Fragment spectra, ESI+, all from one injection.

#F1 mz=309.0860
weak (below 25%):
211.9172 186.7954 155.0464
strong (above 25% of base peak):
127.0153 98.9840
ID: Ion formula C8H23O8P2+; adduct and structure open. Class: Organic phosphoric acids and derivatives. Observed at 3.1 min.
Structure candidates for C4H11O4P [2M+H]+, most likely first: Diethyl hydrogen phosphate, CCOP(=O)(O)OCC (30%); other (70%)
Peaks: m/z 155.0464 C4H12O4P+; m/z 127.0153 C2H8O4P+; m/z 98.9840 H4O4P+

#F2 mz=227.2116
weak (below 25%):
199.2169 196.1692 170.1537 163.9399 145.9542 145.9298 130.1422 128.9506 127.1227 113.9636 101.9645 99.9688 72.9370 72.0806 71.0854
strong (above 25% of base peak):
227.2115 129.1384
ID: Ion C13H27N2O+, likely [M+H]+ of C13H26N2O; structure open. Observed at 3.1 min.
Structure candidates for C13H26N2O [M+H]+, most likely first: 2-ethyl-1-(3,4,5-trimethylpiperazin-1-yl)butan-1-one, CCC(CC)C(=O)N1CC(C)N(C)C(C)C1 (17%); 1-[(2S,5R)-2,4,5-trimethylpiperazin-1-yl]hexan-1-one, CCCCCC(=O)N1CC(C)N(C)CC1C (3%); other (80%)
Peaks: m/z 227.2115 C13H27N2O+ precursor; m/z 196.1692 C12H22NO+ loss of CH5N; m/z 170.1537 C10H20NO+ loss of C3H7N; m/z 129.1384 C7H17N2+ loss of C6H10O

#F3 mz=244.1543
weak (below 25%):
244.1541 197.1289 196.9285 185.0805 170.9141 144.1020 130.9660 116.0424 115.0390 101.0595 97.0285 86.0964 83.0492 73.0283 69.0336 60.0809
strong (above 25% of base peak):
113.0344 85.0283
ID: Lipid: CAR 5:1 (C12H21NO4, [M+H]+). Observed at 1.8 min.
Peaks: m/z 244.1541 C12H22NO4+ precursor; m/z 185.0805 C9H13O4+ loss of C3H9N; m/z 85.0283 C4H5O2+; m/z 83.0492 C5H7O+; m/z 60.0809 C3H10N+

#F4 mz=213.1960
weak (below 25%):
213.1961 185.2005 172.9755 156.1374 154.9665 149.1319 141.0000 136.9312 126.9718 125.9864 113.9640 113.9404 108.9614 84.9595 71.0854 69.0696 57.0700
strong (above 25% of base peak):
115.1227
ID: Ion C12H25N2O+, likely [M+H]+ of C12H24N2O; structure open. Observed at 3.3 min.
Peaks: m/z 213.1961 C12H25N2O+ precursor; m/z 185.2005 C11H25N2+ loss of CO; m/z 156.1374 C9H18NO+ loss of C3H7N; m/z 149.1319 C11H17+ loss of CH8N2O; m/z 115.1227 C6H15N2+ loss of C6H10O

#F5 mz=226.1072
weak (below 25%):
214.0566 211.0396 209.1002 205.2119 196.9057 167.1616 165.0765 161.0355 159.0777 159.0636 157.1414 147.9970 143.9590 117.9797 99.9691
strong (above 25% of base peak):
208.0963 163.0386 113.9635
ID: Ion formula C11H16NO4+; adduct and structure open. Observed at 2.8 min.
Structure candidates for C11H12O4 [M+NH4]+, most likely first: Ethyl caffeate, CCOC(=O)C=Cc1ccc(O)c(O)c1 (26%); other (74%)
Peaks: m/z 208.0963 C11H14NO3+ loss of H2O; m/z 163.0386 C9H7O3+ loss of C2H9NO

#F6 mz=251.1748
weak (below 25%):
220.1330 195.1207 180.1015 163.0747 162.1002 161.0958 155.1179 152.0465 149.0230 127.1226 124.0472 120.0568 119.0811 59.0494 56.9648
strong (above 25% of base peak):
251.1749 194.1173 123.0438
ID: Ion C14H23N2O2+, likely [M+H]+ of C14H22N2O2; structure open. Observed at 3.0 min.
Peaks: m/z 251.1749 C14H23N2O2+ precursor; m/z 220.1330 C13H18NO2+ loss of CH5N; m/z 194.1173 C11H16NO2+ loss of C3H7N; m/z 180.1015 C10H14NO2+ loss of C4H9N; m/z 161.0958 C11H13O+ loss of C3H10N2O; m/z 155.1179 C8H15N2O+ loss of C6H8O; m/z 127.1226 C7H15N2+; m/z 123.0438 C7H7O2+; m/z 120.0568 C8H8O+•

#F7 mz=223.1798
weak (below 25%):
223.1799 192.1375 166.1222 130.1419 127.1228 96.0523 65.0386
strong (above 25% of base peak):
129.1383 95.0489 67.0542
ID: Ion C13H23N2O+, likely [M+H]+ of C13H22N2O; structure open. Observed at 2.2 min.
Structure candidates for C13H22N2O [M+H]+, most likely first: Nigragillin, CC=CC=CC(=O)N1CC(C)N(C)CC1C (28%); 1-(2,4,6-trimethylpiperazin-1-yl)hexa-2,4-dien-1-one, CC=CC=CC(=O)N1C(C)CN(C)CC1C (10%); other (62%)
Peaks: m/z 223.1799 C13H23N2O+ precursor; m/z 129.1383 C7H17N2+ loss of C6H6O; m/z 95.0489 C6H7O+; m/z 67.0542 C5H7+

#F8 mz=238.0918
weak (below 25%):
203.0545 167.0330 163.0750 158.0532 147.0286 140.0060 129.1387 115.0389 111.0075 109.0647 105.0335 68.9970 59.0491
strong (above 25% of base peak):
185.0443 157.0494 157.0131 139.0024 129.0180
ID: Ion C8H16NO7+, likely [M+NH4]+ of C8H12O7; structure open. Class: Carboxylic acids and derivatives. Observed at 3.5 min.
Structure candidates for C8H12O7 [M+NH4]+, most likely first: 2-(2-ethoxy-2-oxoethyl)-2-hydroxybutanedioic acid, CCOC(=O)CC(O)(CC(=O)O)C(=O)O (24%); 3-ethoxycarbonyl-3-hydroxypentanedioic acid, CCOC(=O)C(O)(CC(=O)O)CC(=O)O (6%); other (70%)
Peaks: m/z 185.0443 C8H9O5+ loss of 2 H2O + NH3; m/z 157.0494 C7H9O4+ loss of CH7NO3; m/z 157.0131 C6H5O5+ loss of C2H11NO2; m/z 147.0286 C5H7O5+ loss of C3H9NO2; m/z 129.0180 C5H5O4+; m/z 115.0389 C5H7O3+; m/z 111.0075 C5H3O3+; m/z 109.0647 C7H9O+; m/z 105.0335 C7H5O+; m/z 68.9970 C3HO2+; m/z 59.0491 C3H7O+

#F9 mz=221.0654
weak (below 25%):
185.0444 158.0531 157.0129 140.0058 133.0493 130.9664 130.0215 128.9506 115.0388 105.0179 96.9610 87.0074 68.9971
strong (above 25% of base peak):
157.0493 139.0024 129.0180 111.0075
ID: Ion C8H13O7+, likely [M+H]+ of C8H12O7; structure open. Class: Carboxylic acids and derivatives. Observed at 3.5 min.
Structure candidates for C8H12O7 [M+H]+, most likely first: 2-(2-ethoxy-2-oxoethyl)-2-hydroxybutanedioic acid, CCOC(=O)CC(O)(CC(=O)O)C(=O)O (40%); Citronensauredimethylester, COC(=O)CC(O)(CC(=O)OC)C(=O)O (4%); 3-ethoxycarbonyl-3-hydroxypentanedioic acid, CCOC(=O)C(O)(CC(=O)O)CC(=O)O (3%); other (53%)
Peaks: m/z 185.0444 C8H9O5+ loss of 2 H2O; m/z 157.0493 C7H9O4+ loss of CH2O2 + H2O; m/z 157.0129 C6H5O5+ loss of C2H8O2; m/z 129.0180 C5H5O4+ loss of C3H8O3; m/z 115.0388 C5H7O3+; m/z 111.0075 C5H3O3+; m/z 68.9971 C3HO2+

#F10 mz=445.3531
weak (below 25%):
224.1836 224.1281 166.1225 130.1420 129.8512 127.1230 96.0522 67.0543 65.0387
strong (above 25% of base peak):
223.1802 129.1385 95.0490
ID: Ion formula C26H45N4O2+; adduct and structure open. Observed at 1.9 min.
Peaks: m/z 223.1802 C13H23N2O+; m/z 129.1385 C7H17N2+; m/z 95.0490 C6H7O+; m/z 67.0543 C5H7+

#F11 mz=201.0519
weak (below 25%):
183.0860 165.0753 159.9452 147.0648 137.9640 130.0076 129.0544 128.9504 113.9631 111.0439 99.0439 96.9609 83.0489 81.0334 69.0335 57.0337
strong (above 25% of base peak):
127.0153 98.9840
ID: Ion C5H14O6P+, likely [M+H]+ of C5H13O6P; structure open. Observed at 2.2 min.
Structure candidates for C5H13O6P [M+H]+, most likely first: 1,3-dihydroxypropan-2-yl ethyl hydrogen phosphate, CCOP(=O)(O)OC(CO)CO (13%); 2,3-dihydroxypropyl ethyl hydrogen phosphate, CCOP(=O)(O)OCC(O)CO (11%); other (76%)
Peaks: m/z 127.0153 C2H8O4P+ loss of C3H6O2; m/z 99.0439 C5H7O2+; m/z 98.9840 H4O4P+; m/z 83.0489 C5H7O+; m/z 81.0334 C5H5O+; m/z 69.0335 C4H5O+; m/z 57.0337 C3H5O+

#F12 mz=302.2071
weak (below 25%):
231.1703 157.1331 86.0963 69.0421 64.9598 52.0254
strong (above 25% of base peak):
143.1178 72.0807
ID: Ion C14H28N3O4+, likely [M+H]+ of C14H27N3O4; structure open. Observed at 2.4 min.
Structure candidates for C14H27N3O4 [M+H]+, most likely first: Ala-Val-Ile, CCC(C)C(NC(=O)C(NC(=O)C(C)N)C(C)C)C(=O)O (17%); Ala-Val-Leu, CC(C)CC(NC(=O)C(NC(=O)C(C)N)C(C)C)C(=O)O (12%); other (71%)
Peaks: m/z 231.1703 C11H23N2O3+ loss of C3H5NO; m/z 157.1331 C8H17N2O+; m/z 143.1178 C7H15N2O+; m/z 86.0963 C5H12N+; m/z 72.0807 C4H10N+

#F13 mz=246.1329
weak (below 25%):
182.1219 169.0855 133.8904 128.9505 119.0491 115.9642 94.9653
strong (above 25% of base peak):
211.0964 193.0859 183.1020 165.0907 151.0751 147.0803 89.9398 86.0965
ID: Ion formula C11H20NO5+; adduct and structure open. Observed at 3.1 min.
Peaks: m/z 211.0964 C11H15O4+ loss of H2O + NH3; m/z 193.0859 C11H13O3+ loss of 2 H2O + NH3; m/z 183.1020 C10H15O3+ loss of CH5NO2; m/z 169.0855 C9H13O3+ loss of C2H7NO2; m/z 165.0907 C10H13O2+ loss of CH7NO3; m/z 151.0751 C9H11O2+ loss of C2H9NO3; m/z 147.0803 C10H11O+ loss of CH9NO4; m/z 119.0491 C8H7O+

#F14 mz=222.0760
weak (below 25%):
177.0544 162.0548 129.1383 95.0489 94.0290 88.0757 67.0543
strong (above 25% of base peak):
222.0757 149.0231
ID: Ion formula C11H12NO4+; adduct and structure open. Observed at 7.6 min.
Peaks: m/z 222.0757 C11H12NO4+ precursor; m/z 177.0544 C10H9O3+ loss of CH3NO; m/z 162.0548 C9H8NO2+ loss of C2H4O2; m/z 149.0231 C8H5O3+ loss of C3H7NO; m/z 95.0489 C6H7O+; m/z 67.0543 C5H7+

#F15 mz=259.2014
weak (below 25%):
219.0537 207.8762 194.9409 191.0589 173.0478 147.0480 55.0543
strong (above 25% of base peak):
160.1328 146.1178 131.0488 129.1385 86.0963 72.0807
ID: Ion C13H27N2O3+, likely [M+H]+ of C13H26N2O3; structure open. Class: Carboxylic acids and derivatives. Observed at 7.2 min.
Peaks: m/z 160.1328 C8H18NO2+ loss of C5H9NO; m/z 146.1178 C7H16NO2+; m/z 131.0488 C9H7O+; m/z 129.1385 C7H17N2+; m/z 86.0963 C5H12N+; m/z 72.0807 C4H10N+; m/z 55.0543 C4H7+

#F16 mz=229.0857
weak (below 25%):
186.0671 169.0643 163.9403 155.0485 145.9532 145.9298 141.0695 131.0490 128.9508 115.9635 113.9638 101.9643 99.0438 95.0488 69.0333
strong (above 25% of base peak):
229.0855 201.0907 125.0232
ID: Ion formula C14H13O3+; adduct and structure open. Observed at 4.8 min.
Peaks: m/z 229.0855 C14H13O3+ precursor; m/z 201.0907 C13H13O2+ loss of CO; m/z 186.0671 C12H10O2+•; m/z 169.0643 C12H9O+ loss of C2H4O2; m/z 155.0485 C11H7O+ loss of C3H6O2; m/z 141.0695 C11H9+ loss of C3H4O3; m/z 131.0490 C9H7O+ loss of C5H6O2; m/z 125.0232 C6H5O3+; m/z 99.0438 C5H7O2+; m/z 95.0488 C6H7O+; m/z 69.0333 C4H5O+

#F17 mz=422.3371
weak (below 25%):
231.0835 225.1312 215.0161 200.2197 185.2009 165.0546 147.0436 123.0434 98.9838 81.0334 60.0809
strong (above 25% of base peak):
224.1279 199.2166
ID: Best formula C24H43N3O3 as [M+H]+; not identified further. Observed at 1.8 min.
Peaks: m/z 224.1279 C12H18NO3+; m/z 199.2166 C12H27N2+; m/z 185.2009 C11H25N2+; m/z 165.0546 C9H9O3+; m/z 60.0809 C3H10N+

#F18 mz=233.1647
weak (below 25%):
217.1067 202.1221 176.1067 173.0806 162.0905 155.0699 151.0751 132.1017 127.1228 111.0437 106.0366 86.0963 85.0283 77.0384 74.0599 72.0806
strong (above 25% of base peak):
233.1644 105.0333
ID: Ion C14H21N2O+, likely [M+H]+ of C14H20N2O; structure open. Class: Benzene and substituted derivatives. Observed at 1.9 min.
Peaks: m/z 233.1644 C14H21N2O+ precursor; m/z 176.1067 C11H14NO+ loss of C3H7N; m/z 127.1228 C7H15N2+; m/z 105.0333 C7H5O+; m/z 74.0599 C3H8NO+

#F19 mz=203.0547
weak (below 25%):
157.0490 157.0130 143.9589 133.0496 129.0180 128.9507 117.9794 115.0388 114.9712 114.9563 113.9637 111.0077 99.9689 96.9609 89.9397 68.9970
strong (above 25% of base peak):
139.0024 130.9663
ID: Ion C8H11O6+, likely [M+H]+ of C8H10O6; structure open. Observed at 3.5 min.
Peaks: m/z 157.0490 C7H9O4+ loss of CH2O2; m/z 157.0130 C6H5O5+ loss of C2H6O; m/z 133.0496 C5H9O4+ loss of C3H2O2; m/z 129.0180 C5H5O4+ loss of C3H6O2; m/z 115.0388 C5H7O3+ loss of C3H4O3; m/z 111.0077 C5H3O3+ loss of C3H8O3; m/z 68.9970 C3HO2+

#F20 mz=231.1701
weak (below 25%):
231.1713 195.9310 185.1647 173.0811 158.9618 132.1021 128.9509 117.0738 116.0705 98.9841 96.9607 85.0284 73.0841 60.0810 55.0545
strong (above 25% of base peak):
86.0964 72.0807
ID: Level 2: ValylIsoleucine | C11H22N2O3 | [M+H]+ | CCC(C)C(NC(=O)C(N)C(C)C)C(=O)O Isomers are not excluded. Belongs to Organic acids and derivatives / Carboxylic acids and derivatives. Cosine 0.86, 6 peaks. Observed at 1.9 min.
Peaks: m/z 231.1713 C11H23N2O3+ precursor; m/z 185.1647 C10H21N2O+ loss of CH2O2; m/z 132.1021 C6H14NO2+ loss of C5H9NO; m/z 116.0705 C5H10NO2+; m/z 86.0964 C5H12N+; m/z 72.0807 C4H10N+; m/z 55.0545 C4H7+

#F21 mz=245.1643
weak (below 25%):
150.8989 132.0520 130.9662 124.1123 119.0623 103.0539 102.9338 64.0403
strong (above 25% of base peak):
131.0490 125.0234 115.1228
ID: Ion C15H21N2O+, likely [M+H]+ of C15H20N2O; structure open. Class: Cinnamic acids and derivatives. Observed at 5.6 min.
Structure candidates for C15H20N2O [M+H]+, most likely first: 1-(4-ethylpiperazin-1-yl)-3-phenylprop-2-en-1-one, CCN1CCN(C(=O)C=Cc2ccccc2)CC1 (8%); 1-(2,6-dimethylpiperazin-1-yl)-3-phenylprop-2-en-1-one, CC1CNCC(C)N1C(=O)C=Cc1ccccc1 (3%); other (89%)
Peaks: m/z 131.0490 C9H7O+; m/z 124.1123 C8H14N+; m/z 115.1228 C6H15N2+; m/z 103.0539 C8H7+

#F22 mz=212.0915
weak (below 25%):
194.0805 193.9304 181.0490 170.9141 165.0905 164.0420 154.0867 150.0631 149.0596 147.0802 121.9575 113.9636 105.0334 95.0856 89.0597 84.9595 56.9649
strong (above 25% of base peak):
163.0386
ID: Ion formula C10H14NO4+; adduct and structure open. Observed at 2.5 min.
Peaks: m/z 181.0490 C9H9O4+ loss of CH5N; m/z 163.0386 C9H7O3+ loss of CH7NO; m/z 149.0596 C9H9O2+ loss of CH5NO2; m/z 105.0334 C7H5O+

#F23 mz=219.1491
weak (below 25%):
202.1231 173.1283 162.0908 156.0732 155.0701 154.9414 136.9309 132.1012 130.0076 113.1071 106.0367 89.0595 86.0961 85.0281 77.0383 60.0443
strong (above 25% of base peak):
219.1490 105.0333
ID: Ion C13H19N2O+, likely [M+H]+ of C13H18N2O; structure open. Class: Benzene and substituted derivatives. Observed at 1.9 min.
Structure candidates for C13H18N2O [M+H]+, most likely first: (3,5-dimethylpiperazin-1-yl)-phenylmethanone, CC1CN(C(=O)c2ccccc2)CC(C)N1 (7%); (2,5-dimethylpiperazin-1-yl)-phenylmethanone, CC1CN(C(=O)c2ccccc2)C(C)CN1 (4%); other (89%)
Peaks: m/z 219.1490 C13H19N2O+ precursor; m/z 162.0908 C10H12NO+ loss of C3H7N; m/z 113.1071 C6H13N2+; m/z 105.0333 C7H5O+

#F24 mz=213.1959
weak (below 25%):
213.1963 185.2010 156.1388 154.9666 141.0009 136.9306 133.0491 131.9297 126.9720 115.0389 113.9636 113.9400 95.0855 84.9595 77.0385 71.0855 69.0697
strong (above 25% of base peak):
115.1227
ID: Ion C12H25N2O+, likely [M+H]+ of C12H24N2O; structure open. Observed at 2.9 min.
Peaks: m/z 213.1963 C12H25N2O+ precursor; m/z 156.1388 C9H18NO+ loss of C3H7N; m/z 115.1227 C6H15N2+ loss of C6H10O; m/z 95.0855 C7H11+; m/z 77.0385 C6H5+; m/z 71.0855 C5H11+; m/z 69.0697 C5H9+

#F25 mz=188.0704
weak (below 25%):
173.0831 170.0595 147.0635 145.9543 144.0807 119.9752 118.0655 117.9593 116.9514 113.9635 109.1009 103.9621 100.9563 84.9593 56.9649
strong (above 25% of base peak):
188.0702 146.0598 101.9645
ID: Ion formula C11H10NO2+; adduct and structure open. Observed at 2.9 min.
Peaks: m/z 188.0702 C11H10NO2+ precursor; m/z 170.0595 C11H8NO+ loss of H2O; m/z 146.0598 C9H8NO+ loss of C2H2O; m/z 144.0807 C10H10N+ loss of CO2; m/z 118.0655 C8H8N+ loss of C3H2O2

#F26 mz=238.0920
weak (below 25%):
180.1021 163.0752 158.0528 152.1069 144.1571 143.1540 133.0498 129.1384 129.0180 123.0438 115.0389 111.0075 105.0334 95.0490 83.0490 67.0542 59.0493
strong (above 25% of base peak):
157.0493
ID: Ion C8H16NO7+, likely [M+NH4]+ of C8H12O7; structure open. Class: Carboxylic acids and derivatives. Observed at 2.9 min.
Peaks: m/z 157.0493 C7H9O4+ loss of CH7NO3; m/z 133.0498 C5H9O4+; m/z 129.0180 C5H5O4+; m/z 123.0438 C7H7O2+; m/z 115.0389 C5H7O3+; m/z 111.0075 C5H3O3+; m/z 105.0334 C7H5O+; m/z 95.0490 C6H7O+; m/z 67.0542 C5H7+

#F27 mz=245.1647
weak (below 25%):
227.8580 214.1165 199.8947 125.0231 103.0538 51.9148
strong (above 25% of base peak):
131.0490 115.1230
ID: Ion C15H21N2O+, likely [M+H]+ of C15H20N2O; structure open. Class: Cinnamic acids and derivatives. Observed at 6.1 min.
Structure candidates for C15H20N2O [M+H]+, most likely first: 1-(4-ethylpiperazin-1-yl)-3-phenylprop-2-en-1-one, CCN1CCN(C(=O)C=Cc2ccccc2)CC1 (8%); 1-(2,6-dimethylpiperazin-1-yl)-3-phenylprop-2-en-1-one, CC1CNCC(C)N1C(=O)C=Cc1ccccc1 (3%); other (89%)
Peaks: m/z 131.0490 C9H7O+; m/z 115.1230 C6H15N2+; m/z 103.0538 C8H7+

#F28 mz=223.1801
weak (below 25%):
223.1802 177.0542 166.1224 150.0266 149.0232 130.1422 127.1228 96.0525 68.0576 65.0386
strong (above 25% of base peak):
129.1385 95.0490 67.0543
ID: Ion C13H23N2O+, likely [M+H]+ of C13H22N2O; structure open. Observed at 2.5 min.
Structure candidates for C13H22N2O [M+H]+, most likely first: Nigragillin, CC=CC=CC(=O)N1CC(C)N(C)CC1C (28%); 1-(2,4,6-trimethylpiperazin-1-yl)hexa-2,4-dien-1-one, CC=CC=CC(=O)N1C(C)CN(C)CC1C (10%); other (62%)
Peaks: m/z 223.1802 C13H23N2O+ precursor; m/z 129.1385 C7H17N2+ loss of C6H6O; m/z 95.0490 C6H7O+; m/z 67.0543 C5H7+

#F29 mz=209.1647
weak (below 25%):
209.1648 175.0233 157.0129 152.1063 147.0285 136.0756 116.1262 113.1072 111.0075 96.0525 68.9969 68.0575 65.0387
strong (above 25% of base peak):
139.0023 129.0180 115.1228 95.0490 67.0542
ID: Ion C12H21N2O+, likely [M+H]+ of C12H20N2O; structure open. Observed at 1.9 min.
Structure candidates for C12H20N2O [M+H]+, most likely first: 1-(2,6-dimethylpiperazin-1-yl)hexa-2,4-dien-1-one, CC=CC=CC(=O)N1C(C)CNCC1C (14%); 1-[(2R,5S)-2,5-dimethylpiperazin-1-yl]hexa-2,4-dien-1-one, CC=CC=CC(=O)N1CC(C)NCC1C (11%); 1-(3,5-dimethylpiperazin-1-yl)hexa-2,4-dien-1-one, CC=CC=CC(=O)N1CC(C)NC(C)C1 (4%); other (71%)
Peaks: m/z 209.1648 C12H21N2O+ precursor; m/z 136.0756 C8H10NO+ loss of C4H11N; m/z 115.1228 C6H15N2+ loss of C6H6O; m/z 95.0490 C6H7O+; m/z 67.0542 C5H7+; m/z 65.0387 C5H5+

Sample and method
Listed for the study as a whole: Aspergillaceae sp., Meruliaceae sp.
Instrument: Q Exactive Plus
Method: reverse phase LC-MS/MS, Q Exactive Plus
Extract: ethanol swab extract
Material: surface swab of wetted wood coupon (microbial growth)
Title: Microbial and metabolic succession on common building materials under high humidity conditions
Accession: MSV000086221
